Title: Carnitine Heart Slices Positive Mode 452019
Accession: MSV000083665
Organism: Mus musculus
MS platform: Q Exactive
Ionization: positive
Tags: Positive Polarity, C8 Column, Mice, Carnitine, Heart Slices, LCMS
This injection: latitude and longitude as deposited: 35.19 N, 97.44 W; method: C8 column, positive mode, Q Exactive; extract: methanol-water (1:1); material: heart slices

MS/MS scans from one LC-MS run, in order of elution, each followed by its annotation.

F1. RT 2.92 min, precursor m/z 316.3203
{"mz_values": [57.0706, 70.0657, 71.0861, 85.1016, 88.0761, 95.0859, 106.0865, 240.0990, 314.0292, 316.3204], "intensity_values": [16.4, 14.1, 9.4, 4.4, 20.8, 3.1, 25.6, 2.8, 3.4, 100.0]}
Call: Peaks explained: 106.0865 C4H12NO2+, 88.0761 C4H10NO+. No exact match. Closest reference: Lauryldiethanolamine, CCCCCCCCCCCCN(CCO)CCO ([M+H]+ 274.2741), shifted by +42.0470 (+C3H6). (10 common, 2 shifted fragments) That gives C19H41NO2 ([M+H]+). Treat the relationship as a lead only.

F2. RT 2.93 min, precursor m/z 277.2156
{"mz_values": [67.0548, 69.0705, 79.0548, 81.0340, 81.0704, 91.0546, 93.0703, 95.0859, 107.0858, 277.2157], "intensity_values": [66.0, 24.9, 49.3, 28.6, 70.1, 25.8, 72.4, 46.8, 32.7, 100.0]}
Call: Fragments: 107.0858 C8H11+, 95.0859 C7H11+, 93.0703 C7H9+, 81.0704 C6H9+, 79.0548 C6H7+, 67.0548 C5H7+. Composition C18H29O2+; not identified further. Estimated probability 1.00.

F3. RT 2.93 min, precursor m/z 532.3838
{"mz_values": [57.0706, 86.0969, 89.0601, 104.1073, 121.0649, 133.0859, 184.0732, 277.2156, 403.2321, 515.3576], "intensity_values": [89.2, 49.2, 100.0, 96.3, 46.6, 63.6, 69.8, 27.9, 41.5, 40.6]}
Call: Main product ions: 515.3576 C28H51O8+, 403.2321 C20H35O8+, 121.0649 C8H9O+, 57.0706 C4H9+. Precursor ion composition C28H54NO8+; no structure assigned.

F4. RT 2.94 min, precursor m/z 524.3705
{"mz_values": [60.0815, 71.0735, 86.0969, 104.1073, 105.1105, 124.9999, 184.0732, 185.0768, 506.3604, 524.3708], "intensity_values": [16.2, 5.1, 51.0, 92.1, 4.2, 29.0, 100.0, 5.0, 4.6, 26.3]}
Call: Fragments: 184.0732 C5H15NO4P+, 124.9999 C2H6O4P+, 104.1073 C5H14NO+, 86.0969 C5H12N+. [M+H]+ of LPC 18:0, C26H54NO7P (rule-based lipid annotation).

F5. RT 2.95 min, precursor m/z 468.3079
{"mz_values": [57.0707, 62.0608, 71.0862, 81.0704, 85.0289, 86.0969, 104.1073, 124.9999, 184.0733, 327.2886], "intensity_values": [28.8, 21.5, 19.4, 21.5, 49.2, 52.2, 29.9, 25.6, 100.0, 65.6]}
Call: Fragments: 184.0733 C5H15NO4P+, 86.0969 C5H12N+, 85.0289 C4H5O2+. Composition C22H47NO7P+; not identified further. Estimated probability 0.99.

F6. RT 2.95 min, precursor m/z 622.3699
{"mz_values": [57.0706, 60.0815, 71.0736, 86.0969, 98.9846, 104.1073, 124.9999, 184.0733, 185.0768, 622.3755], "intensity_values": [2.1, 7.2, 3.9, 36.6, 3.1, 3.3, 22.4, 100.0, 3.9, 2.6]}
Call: Peaks explained: 184.0733 C5H15NO4P+, 124.9999 C2H6O4P+, 86.0969 C5H12N+, 60.0815 C3H10N+. Composition C30H57NO10P+; not identified further. Class: Glycerophospholipids. Estimated probability 0.97.

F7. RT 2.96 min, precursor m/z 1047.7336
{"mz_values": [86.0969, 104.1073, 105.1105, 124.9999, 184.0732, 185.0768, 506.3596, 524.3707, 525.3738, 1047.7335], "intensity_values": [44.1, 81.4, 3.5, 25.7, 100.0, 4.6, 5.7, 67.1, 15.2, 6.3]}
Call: Assigned ions: 184.0732 C5H15NO4P+, 104.1073 C5H14NO+. Composition C52H109N2O14P2+; not identified further. Estimated probability 0.99.

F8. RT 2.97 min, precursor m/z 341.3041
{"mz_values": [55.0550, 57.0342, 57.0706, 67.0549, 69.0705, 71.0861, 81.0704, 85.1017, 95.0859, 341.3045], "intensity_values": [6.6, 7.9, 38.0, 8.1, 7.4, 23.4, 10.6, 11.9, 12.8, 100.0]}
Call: Peaks explained: 95.0859 C7H11+, 71.0861 C5H11+, 57.0706 C4H9+. Composition C21H41O3+; not identified further. Estimated probability 1.00.
